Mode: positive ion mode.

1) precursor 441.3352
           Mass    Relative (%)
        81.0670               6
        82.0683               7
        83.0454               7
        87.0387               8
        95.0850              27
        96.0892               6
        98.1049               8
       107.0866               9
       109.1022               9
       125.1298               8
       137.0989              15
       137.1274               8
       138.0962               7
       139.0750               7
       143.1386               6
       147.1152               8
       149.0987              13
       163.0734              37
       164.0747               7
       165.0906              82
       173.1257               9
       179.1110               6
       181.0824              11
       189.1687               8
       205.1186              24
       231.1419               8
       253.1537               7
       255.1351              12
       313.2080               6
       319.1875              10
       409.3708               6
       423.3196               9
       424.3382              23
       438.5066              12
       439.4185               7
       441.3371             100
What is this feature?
The ion is C29H45O3+. Likely class: Prenol lipids. Confidence 0.98. Eluted at 8.5 min.
Peak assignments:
441.3371: C29H45O3+ (precursor)
423.3196: C29H43O2+ loss of H2O
255.1351: C17H19O2+
165.0906: C10H13O2+
163.0734: C10H11O2+
147.1152: C11H15+
139.0750: C8H11O2+
95.0850: C7H11+
Structure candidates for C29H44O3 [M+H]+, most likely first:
Vatiquinone, CC(C)=CCCC(C)=CCCC(C)=CCCC(C)(O)CCC1=C(C)C(=O)C(C)=C(C)C1=O, p=0.47
13'-hydroxy-alpha-tocotrienol, CC(=CCCC(C)=CCCC(C)=CCCC1(C)CCc2c(C)c(O)c(C)c(C)c2O1)CO, p=0.07
CC(C)=CCCC(C)=CCCC(C)=CCCC1(C)CCc2c(C)c(OO)c(C)c(C)c2O1, p=0.06
CCC(C)=CCCC(C)=CCCC(C)=CCC(C)(O)CCC1=C(C)C(=O)C(C)=C(C)C1=O, p=0.05
something else, p=0.35

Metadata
Sample origin: Homo sapiens
Acquired on: maXis impact HD
Method: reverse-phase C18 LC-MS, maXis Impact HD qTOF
Material: stool (fecal swab)
Extract: 90% ethanol-water
Dataset: American Gut Phase 1 - Metabolomics
